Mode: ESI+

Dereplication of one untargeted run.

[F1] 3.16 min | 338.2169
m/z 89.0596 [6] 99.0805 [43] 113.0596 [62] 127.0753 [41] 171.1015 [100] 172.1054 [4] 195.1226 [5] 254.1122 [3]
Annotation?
Likely formula C15H28O7 ([M+NH4]+, ion C15H32NO7+). Class: Fatty Acyls. (p = 0.98).
Candidates for C15H28O7 [M+NH4]+, with the chance of each: CC(=O)CCCCC(=O)OCCOCCOCCOCCO (in silico) (0.14) | CC(=O)CCC(C)C(=O)OCCOCCOCCOCCO (in silico) (0.10) | not listed (0.76)
Fragment ions: 195.1226 = C8H19O5+ (C7H13NO2 lost) | 171.1015 = C9H15O3+ (C6H17NO4 lost) | 127.0753 = C7H11O2+ | 113.0596 = C6H9O2+ | 99.0805 = C6H11O+ | 89.0596 = C4H9O2+

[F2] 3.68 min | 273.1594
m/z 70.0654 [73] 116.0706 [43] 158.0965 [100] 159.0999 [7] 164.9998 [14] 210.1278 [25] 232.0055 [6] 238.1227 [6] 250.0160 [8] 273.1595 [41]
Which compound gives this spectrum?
Tentative composition C16H21N2O2+. (p = 0.64).
Fragment ions: 273.1595 = precursor | 238.1227 = C16H16NO+ (H2O + NH3 lost) | 210.1278 = C15H16N+ (CH5NO2 lost) | 158.0965 = C11H12N+ (C5H9NO2 lost) | 116.0706 = C5H10NO2+ (C11H11N lost) | 70.0654 = C4H8N+

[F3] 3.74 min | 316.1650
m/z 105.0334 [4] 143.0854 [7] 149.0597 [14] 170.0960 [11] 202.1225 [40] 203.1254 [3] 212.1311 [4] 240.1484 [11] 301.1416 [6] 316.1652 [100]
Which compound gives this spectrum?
Ion C17H22N3O3+; neutral C17H21N3O3, RDBE 9; structure open.
Fragment ions: 316.1652 = precursor | 301.1416 = C16H19N3O3+• | 240.1484 = C15H18N3+ (C2H4O3 lost) | 212.1311 = C14H16N2+• | 202.1225 = C13H16NO+ (C4H6N2O2 lost) | 170.0960 = C12H12N+ (C5H10N2O3 lost) | 149.0597 = C9H9O2+ (C8H13N3O lost) | 143.0854 = C11H11+ (C6H11N3O3 lost) | 105.0334 = C7H5O+

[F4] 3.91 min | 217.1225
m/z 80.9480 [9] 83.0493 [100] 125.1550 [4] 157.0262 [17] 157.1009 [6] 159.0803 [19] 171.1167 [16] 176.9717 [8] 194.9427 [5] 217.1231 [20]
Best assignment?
Ion formula C14H17O2+; adduct and structure open. (p = 0.99).
Fragment ions: 217.1231 = precursor | 171.1167 = C13H15+ (CH2O2 lost) | 159.0803 = C11H11O+ (C3H6O lost) | 157.1009 = C12H13+ (C2H4O2 lost) | 83.0493 = C5H7O+ (C9H10O lost)

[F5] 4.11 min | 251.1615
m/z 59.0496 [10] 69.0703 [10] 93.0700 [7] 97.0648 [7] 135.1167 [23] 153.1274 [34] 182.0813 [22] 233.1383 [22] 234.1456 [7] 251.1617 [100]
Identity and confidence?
Ion formula C13H24NaO3+; adduct and structure open. This ion alone may not settle the call. (p = 0.92).
Fragment ions: 251.1617 = precursor | 153.1274 = C10H17O+ (C3H7NaO2 lost) | 135.1167 = C10H15+ (C3H9NaO3 lost) | 97.0648 = C6H9O+ (C7H15NaO2 lost) | 93.0700 = C7H9+ (C6H15NaO3 lost) | 69.0703 = C5H9+ (C8H15NaO3 lost) | 59.0496 = C3H7O+ (C10H17NaO2 lost)

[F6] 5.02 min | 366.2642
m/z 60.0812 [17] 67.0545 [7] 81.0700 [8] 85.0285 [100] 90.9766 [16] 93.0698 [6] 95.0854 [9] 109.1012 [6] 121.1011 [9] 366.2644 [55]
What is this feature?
[M+H]+ of CAR 14:3, C21H35NO4 (rule-based lipid annotation).
Fragment ions: 366.2644 = precursor | 121.1011 = C9H13+ | 109.1012 = C8H13+ | 95.0854 = C7H11+ | 93.0698 = C7H9+ | 85.0285 = C4H5O2+ | 81.0700 = C6H9+ | 67.0545 = C5H7+ | 60.0812 = C3H10N+

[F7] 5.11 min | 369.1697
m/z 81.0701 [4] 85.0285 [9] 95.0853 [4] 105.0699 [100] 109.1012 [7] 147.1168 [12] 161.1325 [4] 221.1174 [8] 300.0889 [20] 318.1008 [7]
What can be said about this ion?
Ion formula C22H25O5+; adduct and structure open. (p = 0.97).
Candidates for C22H24O5 [M+H]+, with the chance of each: Cc1ccc(C2OCC3OC4COC(c5ccc(C)cc5)OC4C3O2)cc1 (in silico) (0.07) | Cc1ccc(COC2COC3C(OC(=O)c4ccc(C)cc4)COC23)cc1 (0.06) | Cc1ccc(C2OCC3OCC4OC(c5ccc(C)cc5)OC4C3O2)cc1 (in silico) (0.03) | not listed (0.84)
Fragment ions: 221.1174 = C13H17O3+ (C9H8O2 lost) | 161.1325 = C12H17+ | 147.1168 = C11H15+ | 109.1012 = C8H13+ | 105.0699 = C8H9+ | 95.0853 = C7H11+ | 85.0285 = C4H5O2+

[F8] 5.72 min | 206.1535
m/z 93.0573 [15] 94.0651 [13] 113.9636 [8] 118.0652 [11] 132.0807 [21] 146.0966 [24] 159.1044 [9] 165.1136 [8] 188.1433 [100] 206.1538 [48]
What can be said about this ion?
Likely formula C13H19NO ([M+H]+, ion C13H20NO+). (p = 0.96).
Fragment ions: 206.1538 = precursor | 188.1433 = C13H18N+ (H2O lost) | 146.0966 = C10H12N+ (C3H8O lost) | 132.0807 = C9H10N+ (C4H10O lost) | 118.0652 = C8H8N+ (C5H12O lost) | 94.0651 = C6H8N+ (C7H12O lost) | 93.0573 = C6H7N+•

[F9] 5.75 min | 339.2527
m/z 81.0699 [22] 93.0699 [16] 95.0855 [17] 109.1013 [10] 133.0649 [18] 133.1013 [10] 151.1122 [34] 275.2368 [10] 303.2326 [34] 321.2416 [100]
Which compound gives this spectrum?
Likely formula C20H34O4 ([M+H]+, ion C20H35O4+). (p = 0.77).
Fragment ions: 321.2416 = C20H33O3+ (H2O lost) | 303.2326 = C20H31O2+ (2 H2O lost) | 275.2368 = C19H31O+ (CH2O2 + H2O lost) | 151.1122 = C10H15O+ (C10H20O3 lost) | 133.1013 = C10H13+ | 133.0649 = C9H9O+ | 109.1013 = C8H13+ | 95.0855 = C7H11+ | 93.0699 = C7H9+ | 81.0699 = C6H9+

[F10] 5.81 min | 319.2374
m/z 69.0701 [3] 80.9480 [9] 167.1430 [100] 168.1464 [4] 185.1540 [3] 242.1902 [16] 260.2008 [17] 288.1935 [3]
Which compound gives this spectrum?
Formula only (level 4): C19H30N2O2, [M+H]+.
Fragment ions: 260.2008 = C17H26NO+ (C2H5NO lost) | 242.1902 = C17H24N+ (C2H7NO2 lost) | 167.1430 = C11H19O+ (C8H12N2O lost)

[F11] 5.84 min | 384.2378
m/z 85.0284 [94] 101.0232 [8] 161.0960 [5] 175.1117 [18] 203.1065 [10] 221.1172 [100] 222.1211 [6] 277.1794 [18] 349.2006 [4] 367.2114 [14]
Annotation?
Tentative composition C20H34NO6+. (p = 0.72).
Fragment ions: 367.2114 = C20H31O6+ (NH3 lost) | 277.1794 = C17H25O3+ (C3H9NO3 lost) | 221.1172 = C13H17O3+ (C7H17NO3 lost) | 203.1065 = C13H15O2+ (C7H19NO4 lost) | 175.1117 = C12H15O+ | 161.0960 = C11H13O+ | 101.0232 = C4H5O3+ | 85.0284 = C4H5O2+

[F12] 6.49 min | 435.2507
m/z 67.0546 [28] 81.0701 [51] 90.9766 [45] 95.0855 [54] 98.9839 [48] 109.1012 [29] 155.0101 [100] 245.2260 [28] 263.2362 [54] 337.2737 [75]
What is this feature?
Likely formula C21H39O7P ([M+H]+, ion C21H40O7P+). (p = 0.92).
Fragment ions: 337.2737 = C21H37O3+ (H3PO4 lost) | 263.2362 = C18H31O+ (C3H9O6P lost) | 245.2260 = C18H29+ (C3H11O7P lost) | 155.0101 = C3H8O5P+ | 109.1012 = C8H13+ | 98.9839 = H4O4P+ | 95.0855 = C7H11+ | 81.0701 = C6H9+ | 67.0546 = C5H7+
